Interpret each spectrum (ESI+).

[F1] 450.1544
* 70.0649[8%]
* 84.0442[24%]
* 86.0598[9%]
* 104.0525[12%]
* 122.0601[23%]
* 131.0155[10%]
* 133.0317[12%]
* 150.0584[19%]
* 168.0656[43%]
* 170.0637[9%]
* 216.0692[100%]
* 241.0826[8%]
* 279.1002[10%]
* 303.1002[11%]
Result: C17H28N3O9S+; most likely C17H27N3O9S as [M+H]+. No structure assigned. Class: Carboxylic acids and derivatives. tR 2.8 min.
Peaks:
70.0649: C4H8N+
84.0442: C4H6NO+
86.0598: C4H8NO+
104.0525: C4H10NS+
122.0601: C7H8NO+
131.0155: C5H7O2S+
133.0317: C5H9O2S+
150.0584: C5H12NO2S+
168.0656: C8H10NO3+
170.0637: C8H12NOS+
216.0692: C9H14NO3S+
241.0826: C10H13N2O5+
279.1002: C10H19N2O5S+ loss of C7H9NO4
303.1002: C12H19N2O5S+ loss of C5H9NO4
Chance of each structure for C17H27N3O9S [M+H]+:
CSCCC(NC(=O)CCC(NC(=O)CCC(NC(C)=O)C(=O)O)C(=O)O)C(=O)O (in silico), p=0.15
something else, p=0.85

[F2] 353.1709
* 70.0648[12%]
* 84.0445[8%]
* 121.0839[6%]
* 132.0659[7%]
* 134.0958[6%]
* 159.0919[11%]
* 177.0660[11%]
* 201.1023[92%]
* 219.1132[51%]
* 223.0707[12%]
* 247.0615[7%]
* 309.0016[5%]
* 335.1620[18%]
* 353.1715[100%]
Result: C17H25N2O6+; most likely C17H24N2O6 as [M+H]+. No structure assigned. tR 2.8 min.
Peaks:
70.0648: C4H8N+
84.0445: C4H6NO+
132.0659: C5H10NO3+
134.0958: C9H12N+
159.0919: C10H11N2+ loss of C7H14O6
177.0660: C9H9N2O2+ loss of C8H16O4
201.1023: C12H13N2O+ loss of C5H12O5
219.1132: C12H15N2O2+ loss of C5H10O4
223.0707: C10H11N2O4+ loss of C7H14O2
353.1715: precursor

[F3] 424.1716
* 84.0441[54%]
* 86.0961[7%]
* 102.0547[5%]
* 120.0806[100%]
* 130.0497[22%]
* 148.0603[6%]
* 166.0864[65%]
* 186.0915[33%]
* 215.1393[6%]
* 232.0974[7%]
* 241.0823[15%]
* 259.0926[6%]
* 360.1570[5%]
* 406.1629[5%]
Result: C19H26N3O8+; most likely C19H25N3O8 as [M+H]+. No structure assigned. Class: Carboxylic acids and derivatives. tR 3.1 min.
Peaks:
84.0441: C4H6NO+
86.0961: C5H12N+
102.0547: C4H8NO2+
120.0806: C8H10N+
130.0497: C5H8NO3+
148.0603: C5H10NO4+
166.0864: C9H12NO2+
186.0915: C12H12NO+
215.1393: C10H19N2O3+
232.0974: C13H14NO3+ loss of C6H12N2O5
241.0823: C10H13N2O5+ loss of C9H13NO3
259.0926: C10H15N2O6+ loss of C9H11NO2
Chance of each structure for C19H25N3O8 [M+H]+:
NC(CCC(=O)O)C(=O)NC(CCC(=O)NC(Cc1ccccc1)C(=O)O)C(=O)O, p=0.08
NC(CCC(=O)NC(Cc1ccccc1)C(=O)O)C(=O)NC(CCC(=O)O)C(=O)O (in silico), p=0.03
something else, p=0.89

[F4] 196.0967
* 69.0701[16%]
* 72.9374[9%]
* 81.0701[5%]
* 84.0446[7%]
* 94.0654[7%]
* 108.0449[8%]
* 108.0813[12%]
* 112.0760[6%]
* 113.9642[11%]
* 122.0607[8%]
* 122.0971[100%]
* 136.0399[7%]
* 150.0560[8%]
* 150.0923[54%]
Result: Composition C10H14NO3+; not identified further. tR 2.9 min.
Peaks:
69.0701: C5H9+ loss of C5H5NO3
81.0701: C6H9+ loss of C4H5NO3
84.0446: C4H6NO+ loss of C6H8O2
94.0654: C6H8N+ loss of C4H6O3
108.0449: C6H6NO+ loss of C4H8O2
108.0813: C7H10N+ loss of C3H4O3
112.0760: C6H10NO+ loss of C4H4O2
122.0607: C7H8NO+ loss of C3H6O2
122.0971: C8H12N+ loss of C2H2O3
136.0399: C7H6NO2+ loss of C3H8O

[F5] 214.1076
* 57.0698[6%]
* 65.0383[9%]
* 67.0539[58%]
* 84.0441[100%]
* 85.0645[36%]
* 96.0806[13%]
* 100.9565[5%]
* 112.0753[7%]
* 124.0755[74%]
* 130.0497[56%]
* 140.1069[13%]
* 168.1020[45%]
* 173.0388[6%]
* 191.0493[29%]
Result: C10H16NO4+; most likely C10H15NO4 as [M+H]+. No structure assigned. Class: Carboxylic acids and derivatives. tR 2.9 min.
Peaks:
57.0698: C4H9+ loss of C6H7NO4
65.0383: C5H5+ loss of C5H11NO4
67.0539: C5H7+ loss of C5H9NO4
84.0441: C4H6NO+ loss of C6H10O3
85.0645: C5H9O+ loss of C5H7NO3
96.0806: C6H10N+ loss of C4H6O4
112.0753: C6H10NO+ loss of C4H6O3
124.0755: C7H10NO+ loss of C3H6O3
130.0497: C5H8NO3+ loss of C5H8O
140.1069: C8H14NO+ loss of C2H2O3
168.1020: C9H14NO2+ loss of CH2O2

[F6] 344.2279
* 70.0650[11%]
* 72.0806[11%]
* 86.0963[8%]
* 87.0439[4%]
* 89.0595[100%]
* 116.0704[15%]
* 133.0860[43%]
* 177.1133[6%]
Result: Best structure, with high confidence: heptaethylene glycol, OCCOCCOCCOCCOCCOCCOCCO (C14H30O8, [M+NH4]+). Class: Organooxygen compounds. tR 3.0 min.
Peaks:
87.0439: C4H7O2+
89.0595: C4H9O2+
133.0860: C6H13O3+
Chance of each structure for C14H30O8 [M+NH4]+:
heptaethylene glycol, OCCOCCOCCOCCOCCOCCOCCO, p=0.98
something else, p=0.02

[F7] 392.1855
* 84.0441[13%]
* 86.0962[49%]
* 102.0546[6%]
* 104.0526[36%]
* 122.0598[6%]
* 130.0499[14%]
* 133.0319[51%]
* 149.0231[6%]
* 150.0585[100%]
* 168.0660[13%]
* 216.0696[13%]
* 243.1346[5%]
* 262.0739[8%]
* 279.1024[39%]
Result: C16H30N3O6S+; most likely C16H29N3O6S as [M+H]+. No structure assigned. Class: Carboxylic acids and derivatives. tR 3.0 min.
Peaks:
84.0441: C4H6NO+
86.0962: C5H12N+
102.0546: C4H8NO2+
104.0526: C4H10NS+
122.0598: C7H8NO+
130.0499: C5H8NO3+
133.0319: C5H9O2S+
149.0231: C8H5O3+
150.0585: C5H12NO2S+
168.0660: C8H10NO3+
216.0696: C9H14NO3S+ loss of C7H16N2O3
243.1346: C11H19N2O4+ loss of C5H11NO2S
262.0739: C10H16NO5S+ loss of C6H14N2O
279.1024: C13H17N3O2S+•
Chance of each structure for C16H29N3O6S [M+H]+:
CCC(C)C(N)C(=O)NC(CCC(=O)NC(CCSC)C(=O)O)C(=O)O (in silico), p=0.08
CSCCC(NC(=O)CCC(NC(=O)C(N)CC(C)C)C(=O)O)C(=O)O (in silico), p=0.06
something else, p=0.86

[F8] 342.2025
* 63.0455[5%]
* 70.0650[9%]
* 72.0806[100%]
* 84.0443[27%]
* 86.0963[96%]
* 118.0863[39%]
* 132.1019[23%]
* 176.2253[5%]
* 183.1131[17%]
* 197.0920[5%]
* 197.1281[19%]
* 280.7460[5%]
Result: Composition C16H28N3O5+; not identified further. tR 3.2 min.
Peaks:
70.0650: C4H8N+
72.0806: C4H10N+
84.0443: C4H6NO+
86.0963: C5H12N+
118.0863: C5H12NO2+
132.1019: C6H14NO2+
183.1131: C9H15N2O2+ loss of C7H13NO3
197.0920: C9H13N2O3+ loss of C7H15NO2
197.1281: C10H17N2O2+ loss of C6H11NO3
Chance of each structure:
Glu-Ile-Val, CCC(C)C(NC(=O)C(N)CCC(=O)O)C(=O)NC(C(=O)O)C(C)C as [M+H-H2O]+, p=0.11
CCC(C)C(NC(=O)C1CCC(=O)N1)C(=O)NC(C(=O)O)C(C)C as [M+H]+ (in silico), p=0.09
something else, p=0.80

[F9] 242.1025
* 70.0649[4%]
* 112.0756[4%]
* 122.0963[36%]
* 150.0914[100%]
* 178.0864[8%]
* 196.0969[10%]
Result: C11H16NO5+; most likely C11H15NO5 as [M+H]+. No structure assigned. Class: Carboxylic acids and derivatives. tR 2.9 min.
Peaks:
70.0649: C4H8N+ loss of C7H8O5
112.0756: C6H10NO+ loss of C5H6O4
122.0963: C8H12N+ loss of C3H4O5
150.0914: C9H12NO+ loss of C2H4O4
178.0864: C10H12NO2+ loss of CH2O2 + H2O
196.0969: C10H14NO3+ loss of CH2O2
Chance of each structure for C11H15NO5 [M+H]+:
2-(4-ethenyl-2-oxopyrrolidin-1-yl)pentanedioic acid, C=CC1CC(=O)N(C(CCC(=O)O)C(=O)O)C1, p=0.14
O=C(O)C1CCC(=O)N1C1(C(=O)O)CCCC1 (in silico), p=0.06
something else, p=0.80

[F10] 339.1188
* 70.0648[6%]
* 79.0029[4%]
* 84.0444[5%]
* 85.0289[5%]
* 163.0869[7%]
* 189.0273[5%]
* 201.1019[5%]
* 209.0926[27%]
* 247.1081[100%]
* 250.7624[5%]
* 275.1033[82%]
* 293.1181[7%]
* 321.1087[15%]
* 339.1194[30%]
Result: C15H19N2O7+; most likely C15H18N2O7 as [M+H]+. No structure assigned. Class: Carboxylic acids and derivatives. tR 3.0 min.
Peaks:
70.0648: C4H8N+
79.0029: CH3O4+
84.0444: C4H6NO+
85.0289: C4H5O2+
163.0869: C9H11N2O+ loss of C6H8O6
201.1019: C12H13N2O+ loss of C3H6O6
209.0926: C10H13N2O3+ loss of C5H6O4
247.1081: C13H15N2O3+ loss of C2H4O4
275.1033: C14H15N2O4+ loss of CH2O2 + H2O
321.1087: C15H17N2O6+ loss of H2O
339.1194: precursor

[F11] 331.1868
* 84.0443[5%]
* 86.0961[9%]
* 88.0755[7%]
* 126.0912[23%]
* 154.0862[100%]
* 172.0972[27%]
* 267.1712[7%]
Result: C15H27N2O6+; most likely C15H26N2O6 as [M+H]+. No structure assigned. Class: Carboxylic acids and derivatives. tR 3.2 min.
Peaks:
84.0443: C4H6NO+
86.0961: C5H12N+
88.0755: C4H10NO+
126.0912: C7H12NO+
154.0862: C8H12NO2+ loss of C7H15NO4
172.0972: C8H14NO3+ loss of C7H13NO3

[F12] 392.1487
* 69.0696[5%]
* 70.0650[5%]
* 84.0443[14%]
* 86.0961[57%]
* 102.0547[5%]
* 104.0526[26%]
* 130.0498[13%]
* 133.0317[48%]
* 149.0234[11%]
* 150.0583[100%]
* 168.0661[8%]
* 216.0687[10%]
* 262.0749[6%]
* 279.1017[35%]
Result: C15H26N3O7S+; most likely C15H25N3O7S as [M+H]+. No structure assigned. tR 2.9 min.
Peaks:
69.0696: C5H9+
70.0650: C4H8N+
84.0443: C4H6NO+
86.0961: C5H12N+
102.0547: C4H8NO2+
104.0526: C4H10NS+
130.0498: C5H8NO3+
133.0317: C5H9O2S+
149.0234: C8H5O3+
150.0583: C5H12NO2S+
168.0661: C8H10NO3+
216.0687: C9H14NO3S+ loss of C6H12N2O4
262.0749: C10H16NO5S+ loss of C5H10N2O2
279.1017: C10H19N2O5S+ loss of C5H7NO2
Chance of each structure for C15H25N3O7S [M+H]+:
CSCCC(NC(=O)CCC(NC(=O)C(C)NC(C)=O)C(=O)O)C(=O)O (in silico), p=0.16
something else, p=0.84

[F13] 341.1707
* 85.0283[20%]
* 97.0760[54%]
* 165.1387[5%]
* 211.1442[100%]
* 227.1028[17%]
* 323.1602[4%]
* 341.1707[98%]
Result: Composition C16H25N2O6+; not identified further. Class: Carboxylic acids and derivatives. tR 2.9 min.
Peaks:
85.0283: C4H5O2+
97.0760: C5H9N2+
165.1387: C10H17N2+ loss of C6H8O6
211.1442: C11H19N2O2+ loss of C5H6O4
227.1028: C10H15N2O4+ loss of C6H10O2
323.1602: C16H23N2O5+ loss of H2O
341.1707: precursor

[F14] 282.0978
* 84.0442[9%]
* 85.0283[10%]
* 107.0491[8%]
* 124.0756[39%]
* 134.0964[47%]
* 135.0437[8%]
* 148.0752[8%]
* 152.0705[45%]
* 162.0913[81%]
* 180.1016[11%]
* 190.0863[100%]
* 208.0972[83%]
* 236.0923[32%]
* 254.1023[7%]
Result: Composition C13H16NO6+; not identified further. tR 2.8 min.
Peaks:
84.0442: C4H6NO+ loss of C9H10O5
85.0283: C4H5O2+ loss of C9H11NO4
107.0491: C7H7O+ loss of C6H9NO5
124.0756: C7H10NO+ loss of C6H6O5
134.0964: C9H12N+ loss of C4H4O6
135.0437: C8H7O2+ loss of C5H9NO4
148.0752: C9H10NO+ loss of C4H6O5
152.0705: C8H10NO2+ loss of C5H6O4
162.0913: C10H12NO+ loss of C3H4O5
180.1016: C10H14NO2+ loss of C3H2O4
190.0863: C11H12NO2+ loss of C2H4O4
208.0972: C11H14NO3+ loss of C2H2O3
236.0923: C12H14NO4+ loss of CH2O2
254.1023: C12H16NO5+ loss of CO

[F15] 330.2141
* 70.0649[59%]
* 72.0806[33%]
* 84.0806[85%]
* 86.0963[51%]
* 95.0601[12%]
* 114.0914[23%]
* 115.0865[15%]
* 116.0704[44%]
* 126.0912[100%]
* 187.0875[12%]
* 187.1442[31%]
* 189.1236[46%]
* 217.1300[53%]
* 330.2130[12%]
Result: C14H28N5O4+; most likely C14H27N5O4 as [M+H]+. No structure assigned. tR 2.8 min.
Peaks:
70.0649: C4H8N+
72.0806: C4H10N+
84.0806: C5H10N+
86.0963: C5H12N+
95.0601: C5H7N2+
114.0914: C6H12NO+
115.0865: C5H11N2O+
116.0704: C5H10NO2+
126.0912: C7H12NO+
187.1442: C9H19N2O2+ loss of C5H9N3O2
189.1236: C8H17N2O3+ loss of C6H11N3O
217.1300: C8H17N4O3+ loss of C6H11NO
330.2130: precursor

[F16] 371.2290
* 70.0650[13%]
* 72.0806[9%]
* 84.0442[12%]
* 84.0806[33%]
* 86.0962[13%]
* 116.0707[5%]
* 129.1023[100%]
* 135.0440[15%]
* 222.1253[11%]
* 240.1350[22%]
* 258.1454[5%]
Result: Composition C17H31N4O5+; not identified further. tR 2.8 min.
Peaks:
70.0650: C4H8N+
72.0806: C4H10N+
84.0442: C4H6NO+
84.0806: C5H10N+
86.0962: C5H12N+
116.0707: C5H10NO2+
129.1023: C6H13N2O+
135.0440: C8H7O2+
222.1253: C13H18O3+•
240.1350: C13H20O4+•
258.1454: C11H20N3O4+ loss of C6H11NO
Chance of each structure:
Glu-Lys-Leu, CC(C)CC(NC(=O)C(CCCCN)NC(=O)C(N)CCC(=O)O)C(=O)O as [M+H-H2O]+, p=0.06
CC(C)CC(NC(=O)C(CCCCN)NC(=O)C1CCC(=O)N1)C(=O)O as [M+H]+ (in silico), p=0.04
Glu-Lys-Ile, CCC(C)C(NC(=O)C(CCCCN)NC(=O)C(N)CCC(=O)O)C(=O)O as [M+H-H2O]+, p=0.04
something else, p=0.86

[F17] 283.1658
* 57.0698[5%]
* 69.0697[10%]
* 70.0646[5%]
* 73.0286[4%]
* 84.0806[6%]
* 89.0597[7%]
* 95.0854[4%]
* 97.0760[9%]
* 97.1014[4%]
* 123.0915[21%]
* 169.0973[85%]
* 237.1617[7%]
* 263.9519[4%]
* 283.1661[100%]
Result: Composition C14H23N2O4+; not identified further. Class: Carboxylic acids and derivatives. tR 3.0 min.
Peaks:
57.0698: C4H9+
69.0697: C5H9+
70.0646: C4H8N+
73.0286: C3H5O2+
84.0806: C5H10N+ loss of C9H13NO4
95.0854: C7H11+ loss of C7H12N2O4
97.0760: C5H9N2+ loss of C9H14O4
97.1014: C7H13+ loss of C7H10N2O4
123.0915: C7H11N2+ loss of C7H12O4
169.0973: C8H13N2O2+ loss of C6H10O2
283.1661: precursor

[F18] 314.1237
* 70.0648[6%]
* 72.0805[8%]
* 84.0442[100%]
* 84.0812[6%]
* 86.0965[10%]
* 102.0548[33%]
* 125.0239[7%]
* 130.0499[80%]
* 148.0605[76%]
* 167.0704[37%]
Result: Composition C14H20NO7+; not identified further. Class: Carboxylic acids and derivatives. tR 2.8 min.
Peaks:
70.0648: C4H8N+
72.0805: C4H10N+
84.0442: C4H6NO+
84.0812: C5H10N+
86.0965: C5H12N+
102.0548: C4H8NO2+
125.0239: C6H5O3+ loss of C8H15NO4
130.0499: C5H8NO3+ loss of C9H12O4
148.0605: C5H10NO4+ loss of C9H10O3
167.0704: C9H11O3+ loss of C5H9NO4

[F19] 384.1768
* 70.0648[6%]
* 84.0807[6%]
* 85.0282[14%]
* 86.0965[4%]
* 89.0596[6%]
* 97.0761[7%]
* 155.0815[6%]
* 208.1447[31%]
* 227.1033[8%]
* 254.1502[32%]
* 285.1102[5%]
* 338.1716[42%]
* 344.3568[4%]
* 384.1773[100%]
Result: Ion formula probably C17H26N3O7+. tR 2.8 min.
Peaks:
70.0648: C4H8N+
84.0807: C5H10N+
85.0282: C4H5O2+
86.0965: C5H12N+
89.0596: C4H9O2+
97.0761: C5H9N2+
155.0815: C7H11N2O2+
208.1447: C11H18N3O+ loss of C6H8O6
227.1033: C10H15N2O4+ loss of C7H11NO3
254.1502: C12H20N3O3+ loss of C5H6O4
285.1102: C15H15N3O3+•
338.1716: C16H24N3O5+ loss of CH2O2
384.1773: precursor

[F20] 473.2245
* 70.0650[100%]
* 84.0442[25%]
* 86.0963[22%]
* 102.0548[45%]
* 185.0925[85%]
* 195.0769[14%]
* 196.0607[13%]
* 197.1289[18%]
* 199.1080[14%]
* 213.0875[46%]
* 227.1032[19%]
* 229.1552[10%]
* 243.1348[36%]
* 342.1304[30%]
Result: C20H33N4O9+; most likely C20H32N4O9 as [M+H]+. No structure assigned. tR 3.1 min.
Peaks:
70.0650: C4H8N+
84.0442: C4H6NO+
86.0963: C5H12N+
102.0548: C4H8NO2+
185.0925: C8H13N2O3+
195.0769: C9H11N2O3+
196.0607: C9H10NO4+
197.1289: C10H17N2O2+
199.1080: C9H15N2O3+
213.0875: C9H13N2O4+
227.1032: C10H15N2O4+
229.1552: C11H21N2O3+

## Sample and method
Organism: Amycolatopsis japonicum
MS platform: Orbitrap ID-X
Preparation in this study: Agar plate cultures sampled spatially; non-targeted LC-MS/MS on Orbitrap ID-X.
This injection: setting: agar plate
Dataset: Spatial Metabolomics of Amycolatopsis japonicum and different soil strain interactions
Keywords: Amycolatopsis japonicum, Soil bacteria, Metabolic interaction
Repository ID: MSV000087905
